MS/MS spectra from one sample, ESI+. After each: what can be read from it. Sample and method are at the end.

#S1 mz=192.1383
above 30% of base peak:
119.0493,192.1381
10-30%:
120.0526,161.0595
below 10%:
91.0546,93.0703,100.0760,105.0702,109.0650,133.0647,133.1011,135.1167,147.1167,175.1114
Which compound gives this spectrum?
Composition C12H18NO+; not identified further. Confidence 1.00. It comes off at 3.9 min.
Peak assignments: 100.0760 = C5H10NO+ (loss of C7H8); 105.0702 = C8H9+ (loss of C4H9NO); 119.0493 = C8H7O+ (loss of C4H11N); 133.0647 = C9H9O+ (loss of C3H9N); 192.1381 = precursor

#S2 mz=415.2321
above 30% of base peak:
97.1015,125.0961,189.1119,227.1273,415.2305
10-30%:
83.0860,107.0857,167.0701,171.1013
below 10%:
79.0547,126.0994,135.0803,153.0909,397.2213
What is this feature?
Composition C21H35O8+; not identified further. Confidence 0.94. It comes off at 4.0 min.
Peak assignments: 79.0547 = C6H7+; 83.0860 = C6H11+; 97.1015 = C7H13+; 107.0857 = C8H11+; 125.0961 = C8H13O+; 135.0803 = C9H11O+; 153.0909 = C9H13O2+; 167.0701 = C9H11O3+; 171.1013 = C9H15O3+; 189.1119 = C9H17O4+; 227.1273 = C12H19O4+; 397.2213 = C21H33O7+ (loss of H2O); 415.2305 = precursor

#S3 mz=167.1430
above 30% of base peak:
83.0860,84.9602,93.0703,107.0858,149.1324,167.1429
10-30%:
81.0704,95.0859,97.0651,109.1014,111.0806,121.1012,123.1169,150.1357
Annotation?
Composition C11H19O+; not identified further. May be an in-source fragment. Confidence 1.00. It comes off at 4.2 min.
Peak assignments: 81.0704 = C6H9+ (loss of C5H10O); 83.0860 = C6H11+ (loss of C5H8O); 93.0703 = C7H9+ (loss of C4H10O); 95.0859 = C7H11+ (loss of C4H8O); 97.0651 = C6H9O+ (loss of C5H10); 107.0858 = C8H11+ (loss of C3H8O); 109.1014 = C8H13+ (loss of C3H6O); 111.0806 = C7H11O+ (loss of C4H8); 121.1012 = C9H13+ (loss of C2H6O); 123.1169 = C9H15+ (loss of C2H4O); 149.1324 = C11H17+ (loss of H2O); 167.1429 = precursor

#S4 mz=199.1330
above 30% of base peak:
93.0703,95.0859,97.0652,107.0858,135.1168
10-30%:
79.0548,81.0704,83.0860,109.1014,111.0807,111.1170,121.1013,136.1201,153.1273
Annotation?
Composition C11H19O3+; not identified further. Confidence 1.00. It comes off at 3.6 min.
Peak assignments: 79.0548 = C6H7+; 81.0704 = C6H9+; 83.0860 = C6H11+; 93.0703 = C7H9+; 95.0859 = C7H11+; 97.0652 = C6H9O+; 107.0858 = C8H11+ (loss of C3H8O3); 109.1014 = C8H13+ (loss of C3H6O3); 111.0807 = C7H11O+ (loss of C4H8O2); 111.1170 = C8H15+ (loss of C3H4O3); 121.1013 = C9H13+ (loss of C2H6O3); 135.1168 = C10H15+ (loss of CH2O2 + H2O); 153.1273 = C10H17O+ (loss of CH2O2)

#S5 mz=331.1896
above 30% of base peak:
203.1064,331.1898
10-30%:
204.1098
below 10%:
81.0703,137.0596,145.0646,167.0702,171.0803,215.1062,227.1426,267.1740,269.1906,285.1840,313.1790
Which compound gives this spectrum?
Composition C20H27O4+; not identified further. Confidence 1.00. It comes off at 4.0 min.
Peak assignments: 81.0703 = C6H9+; 137.0596 = C8H9O2+; 145.0646 = C10H9O+; 167.0702 = C9H11O3+; 171.0803 = C12H11O+; 203.1064 = C13H15O2+; 215.1062 = C14H15O2+; 227.1426 = C16H19O+; 267.1740 = C19H23O+ (loss of CH2O2 + H2O); 269.1906 = C19H25O+ (loss of CH2O3); 285.1840 = C19H25O2+ (loss of CH2O2); 313.1790 = C20H25O3+ (loss of H2O); 331.1898 = precursor

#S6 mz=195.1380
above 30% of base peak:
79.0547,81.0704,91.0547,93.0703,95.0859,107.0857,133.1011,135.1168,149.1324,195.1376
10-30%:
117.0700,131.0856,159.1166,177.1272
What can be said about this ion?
Composition C12H19O2+; not identified further. Confidence 1.00. It comes off at 3.8 min.
Peak assignments: 79.0547 = C6H7+; 81.0704 = C6H9+; 91.0547 = C7H7+; 93.0703 = C7H9+; 95.0859 = C7H11+; 107.0857 = C8H11+ (loss of C4H8O2); 117.0700 = C9H9+ (loss of C3H10O2); 131.0856 = C10H11+ (loss of C2H8O2); 135.1168 = C10H15+ (loss of C2H4O2); 149.1324 = C11H17+ (loss of CH2O2); 159.1166 = C12H15+ (loss of 2 H2O); 177.1272 = C12H17O+ (loss of H2O); 195.1376 = precursor

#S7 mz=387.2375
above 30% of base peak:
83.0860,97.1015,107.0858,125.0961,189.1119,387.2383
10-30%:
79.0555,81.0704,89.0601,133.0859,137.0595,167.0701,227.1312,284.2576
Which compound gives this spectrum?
Composition C20H35O7+; not identified further. Confidence 0.97. It comes off at 3.9 min.
Peak assignments: 81.0704 = C6H9+; 83.0860 = C6H11+; 89.0601 = C4H9O2+; 97.1015 = C7H13+; 107.0858 = C8H11+; 125.0961 = C8H13O+; 137.0595 = C8H9O2+; 167.0701 = C9H11O3+; 189.1119 = C9H17O4+; 387.2383 = precursor

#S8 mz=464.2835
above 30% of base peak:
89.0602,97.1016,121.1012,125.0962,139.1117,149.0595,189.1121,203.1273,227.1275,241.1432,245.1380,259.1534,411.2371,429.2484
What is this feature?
Composition C22H42NO9+; not identified further. Confidence 0.98. It comes off at 4.3 min.
Peak assignments: 89.0602 = C4H9O2+; 97.1016 = C7H13+; 121.1012 = C9H13+; 125.0962 = C8H13O+; 139.1117 = C9H15O+; 149.0595 = C9H9O2+; 189.1121 = C9H17O4+; 203.1273 = C10H19O4+; 227.1275 = C12H19O4+; 241.1432 = C13H21O4+; 245.1380 = C12H21O5+; 259.1534 = C13H23O5+; 411.2371 = C22H35O7+ (loss of 2 H2O + NH3); 429.2484 = C22H37O8+ (loss of H2O + NH3)

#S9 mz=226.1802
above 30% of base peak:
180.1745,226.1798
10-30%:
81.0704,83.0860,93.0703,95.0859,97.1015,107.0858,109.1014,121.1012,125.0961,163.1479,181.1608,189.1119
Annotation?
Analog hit: Brassylic acid | O=C(O)CCCCCCCCCCCC(=O)O | [M+H-H2O]+ | delta -0.9840 | +HN -O. (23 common, 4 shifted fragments) Ion formula C13H24NO2+. The link is tentative. It comes off at 3.8 min.
Peak assignments: 81.0704 = C6H9+; 83.0860 = C6H11+; 93.0703 = C7H9+; 95.0859 = C7H11+; 97.1015 = C7H13+; 107.0858 = C8H11+; 109.1014 = C8H13+; 121.1012 = C9H13+; 125.0961 = C8H13O+; 163.1479 = C12H19+ (loss of CH5NO2); 180.1745 = C12H22N+ (loss of CH2O2); 226.1798 = precursor

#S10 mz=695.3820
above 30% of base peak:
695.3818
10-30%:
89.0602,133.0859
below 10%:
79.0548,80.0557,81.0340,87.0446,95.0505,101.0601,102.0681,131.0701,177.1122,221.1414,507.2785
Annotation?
Ion C31H60NaO15+, likely [M+Na]+ of C31H60O15; structure open. Another ion of the same compound would help confirm this. Confidence 0.92. It comes off at 3.6 min.
Peak assignments: 79.0548 = C6H7+; 81.0340 = C5H5O+; 87.0446 = C4H7O2+; 89.0602 = C4H9O2+; 101.0601 = C5H9O2+; 131.0701 = C6H11O3+; 177.1122 = C8H17O4+; 695.3818 = precursor

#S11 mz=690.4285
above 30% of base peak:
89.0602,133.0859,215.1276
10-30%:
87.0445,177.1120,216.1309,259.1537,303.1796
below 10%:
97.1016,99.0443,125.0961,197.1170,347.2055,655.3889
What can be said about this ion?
Ion C31H64NO15+, likely [M+NH4]+ of C31H60O15; structure open. Confidence 0.95. It comes off at 3.6 min.
Structure candidates for C31H60O15 [M+NH4]+, most likely first: 20% O=C(O)CCCCCCCC(=O)OCCOCCOCCOCCOCCOCCOCCOCCOCCOCCOCCO (in silico); 80% other
Peak assignments: 87.0445 = C4H7O2+; 89.0602 = C4H9O2+; 97.1016 = C7H13+; 125.0961 = C8H13O+; 177.1120 = C8H17O4+; 215.1276 = C11H19O4+; 259.1537 = C13H23O5+; 303.1796 = C15H27O6+; 347.2055 = C17H31O7+

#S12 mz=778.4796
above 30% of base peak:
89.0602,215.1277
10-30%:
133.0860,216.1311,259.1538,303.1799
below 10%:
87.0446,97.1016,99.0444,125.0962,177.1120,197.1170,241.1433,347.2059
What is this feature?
Ion C35H72NO17+, likely [M+NH4]+ of C35H68O17; structure open. Confidence 0.96. It comes off at 3.6 min.
Structure candidates for C35H68O17 [M+NH4]+, most likely first: 22% O=C(O)CCCCCCCC(=O)OCCOCCOCCOCCOCCOCCOCCOCCOCCOCCOCCOCCOCCO (in silico); 78% other
Peak assignments: 87.0446 = C4H7O2+; 89.0602 = C4H9O2+; 97.1016 = C7H13+; 125.0962 = C8H13O+; 177.1120 = C8H17O4+; 215.1277 = C11H19O4+; 259.1538 = C13H23O5+; 303.1799 = C15H27O6+; 347.2059 = C17H31O7+

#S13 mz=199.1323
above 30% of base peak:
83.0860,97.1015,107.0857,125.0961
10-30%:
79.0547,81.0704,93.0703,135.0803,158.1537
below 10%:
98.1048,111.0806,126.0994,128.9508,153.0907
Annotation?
Composition C11H19O3+; not identified further. Confidence 1.00. It comes off at 4.0 min.
Structure candidates for C11H20O4 [M+H-H2O]+, most likely first: 30% azelaic acid monoethyl ester, CCOC(=O)CCCCCCCC(=O)O; 70% other
Peak assignments: 79.0547 = C6H7+; 81.0704 = C6H9+; 83.0860 = C6H11+; 93.0703 = C7H9+; 97.1015 = C7H13+; 107.0857 = C8H11+ (loss of C3H8O3); 111.0806 = C7H11O+ (loss of C4H8O2); 125.0961 = C8H13O+ (loss of C3H6O2); 135.0803 = C9H11O+ (loss of C2H8O2); 153.0907 = C9H13O2+ (loss of C2H6O)

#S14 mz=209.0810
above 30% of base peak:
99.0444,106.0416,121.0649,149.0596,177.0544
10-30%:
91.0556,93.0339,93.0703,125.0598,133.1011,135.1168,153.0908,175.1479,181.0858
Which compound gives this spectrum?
Composition C11H13O4+; not identified further. Confidence 1.00. It comes off at 3.6 min.
Peak assignments: 93.0339 = C6H5O+; 93.0703 = C7H9+; 99.0444 = C5H7O2+; 106.0416 = C7H6O+•; 121.0649 = C8H9O+ (loss of C3H4O3); 125.0598 = C7H9O2+ (loss of C4H4O2); 149.0596 = C9H9O2+ (loss of C2H4O2); 153.0908 = C9H13O2+ (loss of C2O2); 177.0544 = C10H9O3+ (loss of CH4O); 181.0858 = C10H13O3+ (loss of CO)

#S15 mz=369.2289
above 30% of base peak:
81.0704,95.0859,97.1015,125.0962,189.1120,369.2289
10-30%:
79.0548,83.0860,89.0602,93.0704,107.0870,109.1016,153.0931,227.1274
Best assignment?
Composition C20H33O6+; not identified further. Confidence 1.00. It comes off at 3.8 min.
Peak assignments: 79.0548 = C6H7+; 81.0704 = C6H9+; 83.0860 = C6H11+; 89.0602 = C4H9O2+; 93.0704 = C7H9+; 95.0859 = C7H11+; 97.1015 = C7H13+; 109.1016 = C8H13+; 125.0962 = C8H13O+; 189.1120 = C9H17O4+; 227.1274 = C12H19O4+; 369.2289 = precursor

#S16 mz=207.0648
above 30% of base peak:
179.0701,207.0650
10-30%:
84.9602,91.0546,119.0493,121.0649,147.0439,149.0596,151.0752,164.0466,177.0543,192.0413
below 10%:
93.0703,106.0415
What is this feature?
Composition C11H11O4+; not identified further. Confidence 1.00. It comes off at 4.0 min.
Peak assignments: 91.0546 = C7H7+; 93.0703 = C7H9+; 106.0415 = C7H6O+•; 119.0493 = C8H7O+ (loss of C3H4O3); 121.0649 = C8H9O+ (loss of C3H2O3); 147.0439 = C9H7O2+ (loss of C2H4O2); 149.0596 = C9H9O2+ (loss of C2H2O2); 151.0752 = C9H11O2+ (loss of C2O2); 164.0466 = C9H8O3+•; 177.0543 = C10H9O3+ (loss of CH2O); 179.0701 = C10H11O3+ (loss of CO); 192.0413 = C10H8O4+•; 207.0650 = precursor

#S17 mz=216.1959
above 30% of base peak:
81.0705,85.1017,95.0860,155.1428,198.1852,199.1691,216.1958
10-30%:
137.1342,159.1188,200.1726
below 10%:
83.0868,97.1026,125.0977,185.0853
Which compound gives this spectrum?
Ion C12H26NO2+, likely [M+H]+ of C12H25NO2; structure open. Class: Organonitrogen compounds. Confidence 0.98. It comes off at 4.2 min.
Structure candidates for C12H25NO2 [M+H]+, most likely first: 46% NAE 10:0, CCCCCCCCCC(=O)NCCO; 6% 2-aminoethyl decanoate, CCCCCCCCCC(=O)OCCN; 48% other
Peak assignments: 81.0705 = C6H9+; 85.1017 = C6H13+; 95.0860 = C7H11+; 155.1428 = C10H19O+ (loss of C2H7NO); 198.1852 = C12H24NO+ (loss of H2O); 199.1691 = C12H23O2+ (loss of NH3); 216.1958 = precursor

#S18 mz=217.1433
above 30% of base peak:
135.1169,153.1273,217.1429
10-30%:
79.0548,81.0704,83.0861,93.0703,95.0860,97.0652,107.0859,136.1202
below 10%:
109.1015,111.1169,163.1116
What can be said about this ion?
Composition C11H21O4+; not identified further. Confidence 1.00. It comes off at 3.6 min.
Peak assignments: 79.0548 = C6H7+; 81.0704 = C6H9+; 83.0861 = C6H11+; 93.0703 = C7H9+; 95.0860 = C7H11+; 97.0652 = C6H9O+; 107.0859 = C8H11+; 109.1015 = C8H13+; 111.1169 = C8H15+; 135.1169 = C10H15+ (loss of CH6O4); 153.1273 = C10H17O+ (loss of CH2O2 + H2O); 163.1116 = C11H15O+ (loss of 3 H2O); 217.1429 = precursor

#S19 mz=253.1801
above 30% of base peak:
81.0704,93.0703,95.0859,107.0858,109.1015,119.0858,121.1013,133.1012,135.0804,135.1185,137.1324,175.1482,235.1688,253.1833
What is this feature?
Ion C15H25O3+, likely [M+H]+ of C15H24O3; structure open. Confidence 0.93. It comes off at 4.0 min.
Peak assignments: 81.0704 = C6H9+; 93.0703 = C7H9+; 95.0859 = C7H11+; 107.0858 = C8H11+; 109.1015 = C8H13+; 119.0858 = C9H11+; 121.1013 = C9H13+; 135.0804 = C9H11O+; 137.1324 = C10H17+; 175.1482 = C13H19+ (loss of C2H6O3); 235.1688 = C15H23O2+ (loss of H2O)

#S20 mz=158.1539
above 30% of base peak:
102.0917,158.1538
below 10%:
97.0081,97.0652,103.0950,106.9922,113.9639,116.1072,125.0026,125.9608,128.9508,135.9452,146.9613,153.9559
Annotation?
Ion C9H20NO+, likely [M+H]+ of C9H19NO; structure open. Confidence 0.96. It comes off at 4.1 min.
Peak assignments: 102.0917 = C5H12NO+ (loss of C4H8); 158.1538 = precursor

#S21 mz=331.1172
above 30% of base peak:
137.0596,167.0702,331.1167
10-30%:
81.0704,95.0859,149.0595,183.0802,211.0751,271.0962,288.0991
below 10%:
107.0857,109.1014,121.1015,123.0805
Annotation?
Ion C18H19O6+, likely [M+H]+ of C18H18O6; structure open. Confidence 0.80. It comes off at 3.8 min.
Peak assignments: 81.0704 = C6H9+; 95.0859 = C7H11+; 107.0857 = C8H11+; 109.1014 = C8H13+; 121.1015 = C9H13+; 123.0805 = C8H11O+; 137.0596 = C8H9O2+; 149.0595 = C9H9O2+; 167.0702 = C9H11O3+; 183.0802 = C13H11O+; 211.0751 = C14H11O2+; 271.0962 = C16H15O4+ (loss of C2H4O2); 288.0991 = C16H16O5+•; 331.1167 = precursor

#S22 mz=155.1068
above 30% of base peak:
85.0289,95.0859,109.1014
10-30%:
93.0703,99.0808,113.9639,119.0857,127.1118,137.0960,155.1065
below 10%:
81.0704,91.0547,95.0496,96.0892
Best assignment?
Composition C9H15O2+; not identified further. Confidence 1.00. It comes off at 3.5 min.
Peak assignments: 81.0704 = C6H9+ (loss of C3H6O2); 85.0289 = C4H5O2+ (loss of C5H10); 91.0547 = C7H7+ (loss of C2H8O2); 93.0703 = C7H9+ (loss of C2H6O2); 95.0496 = C6H7O+ (loss of C3H8O); 95.0859 = C7H11+ (loss of C2H4O2); 99.0808 = C6H11O+ (loss of C3H4O); 109.1014 = C8H13+ (loss of CH2O2); 119.0857 = C9H11+ (loss of 2 H2O); 127.1118 = C8H15O+ (loss of CO); 137.0960 = C9H13O+ (loss of H2O); 155.1065 = precursor

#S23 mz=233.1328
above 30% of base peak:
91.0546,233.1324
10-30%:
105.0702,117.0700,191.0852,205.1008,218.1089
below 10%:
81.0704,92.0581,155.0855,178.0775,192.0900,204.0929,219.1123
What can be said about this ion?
Composition C18H17+; not identified further. Confidence 1.00. It comes off at 3.9 min.
Structure candidates, most likely first: 11% C=CC=C1c2ccccc2CCc2ccccc21 as [M+H]+; 3% OCCC=C1c2ccccc2CCc2ccccc21 as [M+H-H2O]+; 86% other
Peak assignments: 81.0704 = C6H9+; 91.0546 = C7H7+; 105.0702 = C8H9+; 117.0700 = C9H9+; 155.0855 = C12H11+ (loss of C6H6); 191.0852 = C15H11+ (loss of C3H6); 204.0929 = C16H12+•; 205.1008 = C16H13+ (loss of C2H4); 218.1089 = C17H14+•; 233.1324 = precursor

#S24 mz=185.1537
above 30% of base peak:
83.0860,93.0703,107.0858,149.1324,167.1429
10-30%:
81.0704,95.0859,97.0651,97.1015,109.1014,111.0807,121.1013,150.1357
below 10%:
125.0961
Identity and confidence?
Composition C11H21O2+; not identified further. Class: Lactones. Confidence 1.00. It comes off at 4.2 min.
Peak assignments: 81.0704 = C6H9+; 83.0860 = C6H11+; 93.0703 = C7H9+ (loss of C4H12O2); 95.0859 = C7H11+ (loss of C4H10O2); 97.0651 = C6H9O+ (loss of C5H12O); 97.1015 = C7H13+ (loss of C4H8O2); 107.0858 = C8H11+ (loss of C3H10O2); 109.1014 = C8H13+ (loss of C3H8O2); 111.0807 = C7H11O+ (loss of C4H10O); 121.1013 = C9H13+ (loss of C2H8O2); 125.0961 = C8H13O+ (loss of C3H8O); 149.1324 = C11H17+ (loss of 2 H2O); 167.1429 = C11H19O+ (loss of H2O)

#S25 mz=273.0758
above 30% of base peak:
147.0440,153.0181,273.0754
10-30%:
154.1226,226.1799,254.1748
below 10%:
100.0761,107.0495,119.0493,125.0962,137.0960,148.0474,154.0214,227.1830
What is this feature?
Ion C15H13O5+, likely [M+H]+ of C15H12O5; structure open. Confidence 0.98. It comes off at 3.7 min.
Structure candidates for C15H12O5 [M+H]+, most likely first: 14% naringenin, O=C1CC(c2ccc(O)cc2)Oc2cc(O)cc(O)c21; 6% Naringenin chalcone, O=C(C=Cc1ccc(O)cc1)c1c(O)cc(O)cc1O; 80% other
Peak assignments: 107.0495 = C7H7O+; 119.0493 = C8H7O+; 147.0440 = C9H7O2+; 153.0181 = C7H5O4+; 273.0754 = precursor

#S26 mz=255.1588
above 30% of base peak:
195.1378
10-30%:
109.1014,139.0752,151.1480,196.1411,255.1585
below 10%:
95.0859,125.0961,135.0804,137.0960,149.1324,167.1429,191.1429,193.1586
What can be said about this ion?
Composition C14H23O4+; not identified further. Confidence 0.99. It comes off at 4.2 min.
Peak assignments: 95.0859 = C7H11+; 109.1014 = C8H13+; 125.0961 = C8H13O+; 137.0960 = C9H13O+; 139.0752 = C8H11O2+; 149.1324 = C11H17+; 151.1480 = C11H19+; 167.1429 = C11H19O+ (loss of C3H4O3); 191.1429 = C13H19O+ (loss of CH2O2 + H2O); 195.1378 = C12H19O2+ (loss of C2H4O2); 255.1585 = precursor

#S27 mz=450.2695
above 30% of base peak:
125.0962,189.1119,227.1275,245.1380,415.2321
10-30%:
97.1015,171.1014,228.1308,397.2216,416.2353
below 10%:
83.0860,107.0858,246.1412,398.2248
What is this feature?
Tentative composition C21H40NO9+. It comes off at 4.1 min.
Peak assignments: 83.0860 = C6H11+; 97.1015 = C7H13+; 107.0858 = C8H11+; 125.0962 = C8H13O+; 171.1014 = C9H15O3+; 189.1119 = C9H17O4+; 227.1275 = C12H19O4+; 245.1380 = C12H21O5+; 397.2216 = C21H33O7+ (loss of 2 H2O + NH3); 415.2321 = C21H35O8+ (loss of H2O + NH3)

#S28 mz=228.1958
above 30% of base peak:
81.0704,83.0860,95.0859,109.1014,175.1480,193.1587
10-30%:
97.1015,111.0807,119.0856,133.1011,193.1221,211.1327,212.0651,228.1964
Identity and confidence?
Composition C13H26NO2+; not identified further. Class: Fatty Acyls. Confidence 1.00. It comes off at 4.2 min.
Peak assignments: 81.0704 = C6H9+; 83.0860 = C6H11+; 95.0859 = C7H11+; 97.1015 = C7H13+; 109.1014 = C8H13+; 111.0807 = C7H11O+; 119.0856 = C9H11+; 175.1480 = C13H19+ (loss of 2 H2O + NH3); 193.1587 = C13H21O+ (loss of H2O + NH3); 228.1964 = precursor

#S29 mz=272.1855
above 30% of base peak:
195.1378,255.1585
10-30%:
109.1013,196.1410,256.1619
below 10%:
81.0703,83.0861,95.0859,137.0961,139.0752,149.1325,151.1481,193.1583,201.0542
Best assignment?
Composition C14H26NO4+; not identified further. Confidence 1.00. It comes off at 4.3 min.
Peak assignments: 81.0703 = C6H9+; 95.0859 = C7H11+; 109.1013 = C8H13+; 137.0961 = C9H13O+; 139.0752 = C8H11O2+; 149.1325 = C11H17+; 151.1481 = C11H19+; 195.1378 = C12H19O2+ (loss of C2H7NO2); 255.1585 = C14H23O4+ (loss of NH3)

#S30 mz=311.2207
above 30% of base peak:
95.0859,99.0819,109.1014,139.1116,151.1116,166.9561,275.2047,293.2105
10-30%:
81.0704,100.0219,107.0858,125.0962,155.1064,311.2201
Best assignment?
Composition C18H31O4+; not identified further. Class: Fatty Acyls. Confidence 1.00. It comes off at 4.2 min.
Peak assignments: 81.0704 = C6H9+; 95.0859 = C7H11+; 107.0858 = C8H11+; 109.1014 = C8H13+; 125.0962 = C8H13O+; 139.1116 = C9H15O+; 151.1116 = C10H15O+; 155.1064 = C9H15O2+; 293.2105 = C18H29O3+ (loss of H2O); 311.2201 = precursor

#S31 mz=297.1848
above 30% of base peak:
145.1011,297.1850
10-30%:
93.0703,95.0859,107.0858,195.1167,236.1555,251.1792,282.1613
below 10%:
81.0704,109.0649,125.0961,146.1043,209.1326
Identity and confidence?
Composition C20H25O2+; not identified further. Class: Prenol lipids. Confidence 1.00. It comes off at 4.0 min.
Peak assignments: 81.0704 = C6H9+; 93.0703 = C7H9+; 95.0859 = C7H11+; 107.0858 = C8H11+; 109.0649 = C7H9O+; 125.0961 = C8H13O+; 145.1011 = C11H13+; 195.1167 = C15H15+; 209.1326 = C16H17+ (loss of C4H8O2); 236.1555 = C18H20+•; 251.1792 = C19H23+ (loss of CH2O2); 282.1613 = C19H22O2+•; 297.1850 = precursor

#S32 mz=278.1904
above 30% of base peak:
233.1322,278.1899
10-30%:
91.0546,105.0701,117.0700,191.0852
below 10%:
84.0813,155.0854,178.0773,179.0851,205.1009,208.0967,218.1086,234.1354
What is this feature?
Composition C20H24N+; not identified further. Confidence 1.00. It comes off at 4.0 min.
Peak assignments: 84.0813 = C5H10N+; 91.0546 = C7H7+; 105.0701 = C8H9+; 117.0700 = C9H9+; 155.0854 = C12H11+; 179.0851 = C14H11+ (loss of C6H13N); 191.0852 = C15H11+ (loss of C5H13N); 205.1009 = C16H13+ (loss of C4H11N); 218.1086 = C17H14+•; 233.1322 = C18H17+ (loss of C2H7N); 278.1899 = precursor

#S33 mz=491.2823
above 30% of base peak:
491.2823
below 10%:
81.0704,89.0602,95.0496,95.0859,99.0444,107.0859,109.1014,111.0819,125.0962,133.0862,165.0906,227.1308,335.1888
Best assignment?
Ion C22H44NaO10+, likely [M+Na]+ of C22H44O10; structure open. Another ion of the same compound would help confirm this. Confidence 0.93. It comes off at 3.9 min.
Peak assignments: 81.0704 = C6H9+; 89.0602 = C4H9O2+; 95.0496 = C6H7O+; 95.0859 = C7H11+; 99.0444 = C5H7O2+; 107.0859 = C8H11+; 109.1014 = C8H13+; 125.0962 = C8H13O+; 165.0906 = C10H13O2+; 491.2823 = precursor

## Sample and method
Source given for the study: environmental samples
MS platform: Q Exactive
Sample: extract: 50% ethanol swab; setting: roommates apartment; material: surface swab
Data set: MS Human Habitat Group 4
Accession: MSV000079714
